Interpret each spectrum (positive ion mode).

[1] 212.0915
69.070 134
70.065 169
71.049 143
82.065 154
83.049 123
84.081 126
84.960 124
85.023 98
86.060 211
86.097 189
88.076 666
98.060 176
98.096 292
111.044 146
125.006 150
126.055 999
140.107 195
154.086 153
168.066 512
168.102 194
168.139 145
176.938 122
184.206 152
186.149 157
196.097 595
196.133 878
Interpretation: The ion is C10H14NO4+. It comes off at 454 s.
Annotated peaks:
168.102 = C9H14NO2+ (CO2 lost)
168.066 = C8H10NO3+ (C2H4O lost)
154.086 = C8H12NO2+ (C2H2O2 lost)
140.107 = C8H14NO+ (C2O3 lost)
126.055 = C6H8NO2+ (C4H6O2 lost)
111.044 = C6H7O2+ (C4H7NO2 lost)
98.096 = C6H12N+ (C4H2O4 lost)
98.060 = C5H8NO+ (C5H6O3 lost)
88.076 = C4H10NO+ (C6H4O3 lost)
86.060 = C4H8NO+ (C6H6O3 lost)
84.081 = C5H10N+ (C5H4O4 lost)
83.049 = C5H7O+ (C5H7NO3 lost)
82.065 = C5H8N+ (C5H6O4 lost)
71.049 = C4H7O+ (C6H7NO3 lost)
70.065 = C4H8N+ (C6H6O4 lost)
69.070 = C5H9+ (C5H5NO4 lost)

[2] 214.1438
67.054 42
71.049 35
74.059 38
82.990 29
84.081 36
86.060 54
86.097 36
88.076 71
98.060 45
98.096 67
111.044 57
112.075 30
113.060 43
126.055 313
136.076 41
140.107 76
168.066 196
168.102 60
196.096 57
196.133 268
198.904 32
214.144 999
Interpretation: The ion is C11H20NO3+. It comes off at 481 s.
Annotated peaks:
214.144 = C11H20NO3+ precursor
196.133 = C11H18NO2+ (H2O lost)
168.102 = C9H14NO2+ (C2H6O lost)
140.107 = C8H14NO+ (C3H6O2 lost)
136.076 = C8H10NO+ (C3H10O2 lost)
126.055 = C6H8NO2+ (C5H12O lost)
113.060 = C6H9O2+ (C5H11NO lost)
112.075 = C6H10NO+ (C5H10O2 lost)
111.044 = C6H7O2+ (C5H13NO lost)
98.096 = C6H12N+ (C5H8O3 lost)
98.060 = C5H8NO+ (C6H12O2 lost)
88.076 = C4H10NO+ (C7H10O2 lost)
86.097 = C5H12N+ (C6H8O3 lost)
86.060 = C4H8NO+ (C7H12O2 lost)
84.081 = C5H10N+ (C6H10O3 lost)
74.059 = C3H8NO+ (C8H12O2 lost)
71.049 = C4H7O+ (C7H13NO2 lost)
67.054 = C5H7+ (C6H13NO3 lost)

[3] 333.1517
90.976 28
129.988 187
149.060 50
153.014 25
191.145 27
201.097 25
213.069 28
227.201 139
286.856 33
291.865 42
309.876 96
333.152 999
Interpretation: No annotation. It comes off at 506 s.

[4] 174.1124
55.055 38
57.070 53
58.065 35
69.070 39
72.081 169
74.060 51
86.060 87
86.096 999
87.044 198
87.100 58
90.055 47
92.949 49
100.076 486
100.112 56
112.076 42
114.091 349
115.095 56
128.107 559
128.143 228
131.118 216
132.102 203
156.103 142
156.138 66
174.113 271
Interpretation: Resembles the [M+H]+ spectrum of 3-hydroxypentanoyl valine (CCC(O)CC(=O)NC(C(=O)O)C(C)C, m/z 218.1387); the precursor differs by -C2H4O. That gives C8H15NO3 ([M+H]+). The link is tentative. It comes off at 483 s.
Annotated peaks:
174.113 = C8H16NO3+ precursor
132.102 = C6H14NO2+ (C2H2O lost)
128.107 = C7H14NO+ (CH2O2 lost)
114.091 = C6H12NO+ (C2H4O2 lost)
100.076 = C5H10NO+ (C3H6O2 lost)
87.044 = C4H7O2+ (C4H9NO lost)
86.096 = C5H12N+ (C3H4O3 lost)
86.060 = C4H8NO+ (C4H8O2 lost)
74.060 = C3H8NO+ (C5H8O2 lost)
72.081 = C4H10N+ (C4H6O3 lost)
69.070 = C5H9+ (C3H7NO3 lost)
55.055 = C4H7+ (C4H9NO3 lost)

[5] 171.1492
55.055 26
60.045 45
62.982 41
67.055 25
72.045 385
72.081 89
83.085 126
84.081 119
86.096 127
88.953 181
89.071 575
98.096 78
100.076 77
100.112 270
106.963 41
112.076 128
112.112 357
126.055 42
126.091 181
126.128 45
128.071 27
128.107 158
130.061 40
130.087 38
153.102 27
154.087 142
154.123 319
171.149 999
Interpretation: Ion C9H19N2O+, likely [M+H]+ of C9H18N2O; structure open. It comes off at 489 s.
Annotated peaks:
171.149 = C9H19N2O+ precursor
154.123 = C9H16NO+ (NH3 lost)
128.107 = C7H14NO+ (C2H5N lost)
126.128 = C8H16N+ (CH3NO lost)
126.091 = C7H12NO+ (C2H7N lost)
112.112 = C7H14N+ (C2H5NO lost)
112.076 = C6H10NO+ (C3H9N lost)
100.112 = C6H14N+ (C3H5NO lost)
100.076 = C5H10NO+ (C4H9N lost)
98.096 = C6H12N+ (C3H7NO lost)
89.071 = C3H9N2O+ (C6H10 lost)
86.096 = C5H12N+ (C4H7NO lost)
84.081 = C5H10N+ (C4H9NO lost)
83.085 = C6H11+ (C3H8N2O lost)
72.081 = C4H10N+ (C5H9NO lost)
72.045 = C3H6NO+ (C6H13N lost)
67.055 = C5H7+ (C4H12N2O lost)
60.045 = C2H6NO+ (C7H13N lost)
55.055 = C4H7+ (C5H12N2O lost)

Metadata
Mass spectrometer: Q Exactive
Study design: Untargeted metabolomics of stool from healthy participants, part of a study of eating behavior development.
Method: C18 RP-UHPLC, Q Exactive, positive mode
Run type: blank
Dataset: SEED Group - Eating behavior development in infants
Keywords: Metabolomics
